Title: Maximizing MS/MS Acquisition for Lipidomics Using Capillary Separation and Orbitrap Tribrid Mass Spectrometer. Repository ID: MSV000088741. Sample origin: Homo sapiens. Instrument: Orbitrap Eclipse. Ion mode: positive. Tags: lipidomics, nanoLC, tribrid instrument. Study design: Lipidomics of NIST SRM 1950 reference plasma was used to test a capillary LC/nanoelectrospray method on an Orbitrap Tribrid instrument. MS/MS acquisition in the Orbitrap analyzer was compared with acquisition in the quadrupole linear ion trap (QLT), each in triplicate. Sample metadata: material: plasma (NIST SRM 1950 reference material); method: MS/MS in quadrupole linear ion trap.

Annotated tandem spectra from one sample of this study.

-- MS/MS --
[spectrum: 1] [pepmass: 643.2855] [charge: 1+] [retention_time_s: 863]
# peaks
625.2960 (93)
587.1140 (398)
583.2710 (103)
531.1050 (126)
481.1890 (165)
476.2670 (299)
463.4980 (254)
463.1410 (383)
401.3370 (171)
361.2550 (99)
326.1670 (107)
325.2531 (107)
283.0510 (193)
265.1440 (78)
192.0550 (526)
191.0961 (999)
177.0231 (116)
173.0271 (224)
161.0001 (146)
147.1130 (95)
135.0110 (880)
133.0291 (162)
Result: C32H41F2N6O4S+ fits the precursor and fragments; [M+H]+ of C32H40F2N6O4S. Structure not assigned.
Assigned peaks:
583.2710 = C31H40FN4O4S+ (CHFN2 lost)
481.1890 = C25H29N4O4S+
463.1410 = C24H23N4O4S+
191.0961 = C6H15N4OS+
147.1130 = C6H15N2O2+

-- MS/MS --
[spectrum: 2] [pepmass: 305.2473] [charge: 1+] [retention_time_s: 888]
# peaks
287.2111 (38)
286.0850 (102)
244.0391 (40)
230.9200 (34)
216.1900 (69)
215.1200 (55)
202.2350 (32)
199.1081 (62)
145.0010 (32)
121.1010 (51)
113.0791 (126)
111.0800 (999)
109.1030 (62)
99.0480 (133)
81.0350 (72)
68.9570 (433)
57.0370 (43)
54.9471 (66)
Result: The ion is C20H33O2+.
Assigned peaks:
121.1010 = C9H13+
111.0800 = C7H11O+

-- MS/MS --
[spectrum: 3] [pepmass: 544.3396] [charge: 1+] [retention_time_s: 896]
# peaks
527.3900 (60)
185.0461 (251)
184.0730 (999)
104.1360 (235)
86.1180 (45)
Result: The ion is C28H51NO7P+.
Assigned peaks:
185.0461 = C11H7NO2+•
184.0730 = C5H15NO4P+

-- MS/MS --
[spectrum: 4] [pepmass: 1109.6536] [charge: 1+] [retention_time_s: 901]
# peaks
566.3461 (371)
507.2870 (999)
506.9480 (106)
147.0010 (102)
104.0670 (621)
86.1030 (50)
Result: The ion is C56H100N2NaO14P2+. Another ion of the same compound would help confirm this.

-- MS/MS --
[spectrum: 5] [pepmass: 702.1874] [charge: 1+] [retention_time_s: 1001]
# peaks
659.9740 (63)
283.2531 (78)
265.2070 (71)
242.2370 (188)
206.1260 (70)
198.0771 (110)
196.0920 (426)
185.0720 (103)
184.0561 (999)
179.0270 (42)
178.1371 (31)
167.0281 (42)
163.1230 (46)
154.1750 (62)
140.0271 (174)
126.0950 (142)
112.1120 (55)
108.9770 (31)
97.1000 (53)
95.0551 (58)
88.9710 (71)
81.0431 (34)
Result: Level 4: C30H34ClF2N3O12 | [M+H]+.
Assigned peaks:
198.0771 = C6H13FNO5+
179.0270 = C7H9ClFO2+
112.1120 = C7H14N+
97.1000 = C7H13+
